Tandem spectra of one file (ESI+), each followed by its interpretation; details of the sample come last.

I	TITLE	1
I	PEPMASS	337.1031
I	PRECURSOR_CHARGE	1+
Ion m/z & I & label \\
56.050 & 14 &  \\
70.066 & 45 & C4H8N+ \\
72.081 & 16 &  \\
84.081 & 38 & C5H10N+ \\
86.097 & 19 &  \\
110.071 & 15 &  \\
120.081 & 15 &  \\
129.102 & 34 &  \\
130.086 & 15 &  \\
136.076 & 19 &  \\
187.108 & 18 &  \\
216.090 & 33 &  \\
234.991 & 15 &  \\
245.092 & 210 & C13H13N2O3+ (loss of C2H4O4) \\
262.097 & 23 &  \\
263.103 & 17 &  \\
291.098 & 510 & C14H15N2O5+ (loss of CH2O2) \\
319.130 & 33 &  \\
337.103 & 1000 & precursor \\
ID: Tentative composition C15H17N2O7+. Confidence 0.66. Eluted at 0.5 min.

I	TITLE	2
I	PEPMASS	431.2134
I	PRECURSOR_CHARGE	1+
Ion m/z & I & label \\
60.045 & 34 & C2H6NO+ \\
70.065 & 134 & C4H8N+ \\
72.081 & 59 & C4H10N+ \\
84.081 & 39 & C5H10N+ \\
86.097 & 67 & C5H12N+ \\
129.102 & 79 & C6H13N2O+ \\
135.044 & 40 & C8H7O2+ \\
136.062 & 45 &  \\
152.083 & 56 & C7H10N3O+ \\
165.140 & 38 & C10H17N2+ \\
176.972 & 39 &  \\
213.194 & 36 &  \\
216.020 & 39 &  \\
231.100 & 50 & C12H13N3O2+• \\
279.951 & 36 &  \\
283.926 & 43 &  \\
311.173 & 43 &  \\
343.289 & 34 &  \\
367.199 & 73 & C17H27N4O5+ (loss of CH2O2 + H2O) \\
385.208 & 134 & C17H29N4O6+ (loss of CH2O2) \\
431.215 & 1000 & precursor \\
ID: Composition C18H31N4O8+; not identified further. This ion alone may not settle the call. Confidence 0.96. Eluted at 0.5 min.

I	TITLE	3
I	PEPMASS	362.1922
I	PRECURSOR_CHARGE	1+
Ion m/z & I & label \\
70.065 & 138 & C4H8N+ \\
74.060 & 156 & C3H8NO+ \\
84.044 & 183 & C4H6NO+ \\
84.081 & 67 & C5H10N+ \\
86.097 & 1000 & C5H12N+ \\
88.040 & 68 & C3H6NO2+ \\
101.071 & 70 & C4H9N2O+ \\
102.055 & 205 & C4H8NO2+ \\
104.053 & 66 &  \\
120.066 & 486 & C4H10NO3+ \\
129.065 & 60 & C5H9N2O2+ \\
130.050 & 61 & C5H8NO3+ \\
148.061 & 91 & C5H10NO4+ \\
187.144 & 628 & C9H19N2O2+ (loss of C6H9NO5) \\
197.129 & 341 & C10H17N2O2+ (loss of C5H11NO5) \\
201.123 & 652 & C9H17N2O3+ (loss of C6H11NO4) \\
215.139 & 625 & C10H19N2O3+ (loss of C5H9NO4) \\
225.125 & 66 &  \\
229.119 & 101 & C10H17N2O4+ (loss of C5H11NO3) \\
231.098 & 92 & C9H15N2O5+ (loss of C6H13NO2) \\
243.135 & 100 & C11H19N2O4+ (loss of C4H9NO3) \\
326.172 & 124 & C15H24N3O5+ (loss of 2 H2O) \\
ID: Likely formula C15H27N3O7 ([M+H]+, ion C15H28N3O7+). Class: Polypeptides. Confidence 0.98. Eluted at 0.5 min.
Structure candidates for C15H27N3O7 [M+H]+, most likely first: Leu-Thr-Glu, CC(C)CC(N)C(=O)NC(C(=O)NC(CCC(=O)O)C(=O)O)C(C)O 12% | Ile-Thr-Glu, CCC(C)C(N)C(=O)NC(C(=O)NC(CCC(=O)O)C(=O)O)C(C)O 9% | other 79%

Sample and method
Sample origin: Homo sapiens
Acquired on: Q Exactive
Clinical group: rheumatoid arthritis
Material: feces
Time: 14 days after diet start
Treatment: Rox diet
Study: Pilot Data - Human Rheumatoid arthritis
